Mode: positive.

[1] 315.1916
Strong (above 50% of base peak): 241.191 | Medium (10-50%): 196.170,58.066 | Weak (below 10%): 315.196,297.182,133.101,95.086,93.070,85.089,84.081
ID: Main product ions: 241.191 C13H25N2O2+, 196.170 C12H22NO+. Level 4: C15H26N2O5 | [M+H]+. Eluted at 1.9 min.

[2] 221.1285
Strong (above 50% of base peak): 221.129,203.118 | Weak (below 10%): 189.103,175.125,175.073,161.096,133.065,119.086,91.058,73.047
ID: Ion C12H17N2O2+, likely [M+H]+ of C12H16N2O2; structure open. Eluted at 2.0 min.

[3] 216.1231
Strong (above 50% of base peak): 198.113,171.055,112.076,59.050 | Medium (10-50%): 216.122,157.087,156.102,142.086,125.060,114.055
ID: Assigned ions: 198.113 C10H16NO3+, 112.076 C6H10NO+. The ion is C10H18NO4+. Eluted at 2.0 min.

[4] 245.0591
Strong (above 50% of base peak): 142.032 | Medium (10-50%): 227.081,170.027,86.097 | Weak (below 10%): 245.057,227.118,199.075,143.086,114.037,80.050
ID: Peaks explained: 170.027 C7H8NO2S+, 142.032 C6H8NOS+, 114.037 C5H8NS+. Ion C9H13N2O4S+, likely [M+H]+ of C9H12N2O4S; structure open. Eluted at 2.0 min.
Chance of each structure for C9H12N2O4S [M+H]+: O=C(O)CNC(=O)C1CSC2CCC(=O)N21 (in silico), p=0.13 | Cc1sc(=O)n(CC(=O)NCC(=O)O)c1C, p=0.06 | none of these, p=0.81

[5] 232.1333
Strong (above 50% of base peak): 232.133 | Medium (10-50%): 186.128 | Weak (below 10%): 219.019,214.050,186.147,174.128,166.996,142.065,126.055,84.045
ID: Main product ions: 186.128 C13H16N+, 84.045 C4H6NO+. The ion is C14H18NO2+. Eluted at 2.0 min.

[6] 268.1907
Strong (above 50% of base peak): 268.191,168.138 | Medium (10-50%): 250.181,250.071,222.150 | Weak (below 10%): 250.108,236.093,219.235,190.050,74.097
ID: Fragments: 250.181 C15H24NO2+, 168.138 C10H18NO+. The ion is C15H26NO3+. Eluted at 2.1 min.

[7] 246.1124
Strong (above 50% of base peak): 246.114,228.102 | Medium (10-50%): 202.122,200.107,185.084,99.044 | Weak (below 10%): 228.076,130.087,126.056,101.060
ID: Assigned ions: 228.102 C14H14NO2+, 200.107 C13H14NO+. The ion is C14H16NO3+. Eluted at 2.1 min.

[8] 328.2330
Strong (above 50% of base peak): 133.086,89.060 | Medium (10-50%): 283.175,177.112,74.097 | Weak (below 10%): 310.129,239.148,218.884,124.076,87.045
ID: Main product ions: 283.175 C12H27O7+, 177.112 C8H17O4+, 133.086 C6H13O3+, 89.060 C4H9O2+. Ion C14H34NO7+, likely [M+NH4]+ of C14H30O7; structure open. Eluted at 2.2 min.
Chance of each structure for C14H30O7 [M+NH4]+: CCOCCOCCOCCOCCOCCOCCO, p=0.48 | CCC(O)COCCOCCOCCOCCOCCO, p=0.03 | none of these, p=0.49

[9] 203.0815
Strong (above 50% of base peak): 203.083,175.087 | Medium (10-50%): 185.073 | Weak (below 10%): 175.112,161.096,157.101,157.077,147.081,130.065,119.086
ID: Peaks explained: 175.087 C10H11N2O+, 157.077 C10H9N2+, 119.086 C9H11+. The ion is C11H11N2O2+. Eluted at 2.2 min.

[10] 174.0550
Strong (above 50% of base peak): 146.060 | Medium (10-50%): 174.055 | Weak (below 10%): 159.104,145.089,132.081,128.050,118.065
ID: Fragments: 146.060 C9H8NO+, 128.050 C9H6N+. The ion is C10H8NO2+. Eluted at 2.2 min.

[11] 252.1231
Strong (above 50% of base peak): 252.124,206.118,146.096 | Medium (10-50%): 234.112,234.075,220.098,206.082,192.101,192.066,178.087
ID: Main product ions: 234.112 C13H16NO3+, 220.098 C12H14NO3+, 206.118 C12H16NO2+, 206.082 C11H12NO3+, 192.101 C11H14NO2+, 146.096 C10H12N+. Ion C13H18NO4+, likely [M+H]+ of C13H17NO4; structure open. Eluted at 2.3 min.

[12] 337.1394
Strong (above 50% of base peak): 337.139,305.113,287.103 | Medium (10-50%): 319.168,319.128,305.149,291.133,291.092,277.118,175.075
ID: Fragment formulas: 305.113 C15H17N2O5+, 287.103 C15H15N2O4+. The ion is C16H21N2O6+. Eluted at 2.4 min.

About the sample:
Source given for the study: environmental samples
Acquired on: Q Exactive HF
Preparation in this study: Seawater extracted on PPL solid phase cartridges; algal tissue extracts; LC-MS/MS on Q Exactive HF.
Water position: Mid_water
Material: seawater dissolved organic matter
Setting: kelp forest site 1
Extract: PPL solid phase extraction
Project: Non-targeted Metabolomics from Kelp Forest Dissolved Organic Matter
Keywords: Dissolved Organic Matter, DOM, Metabolomics, Kelp, Algae
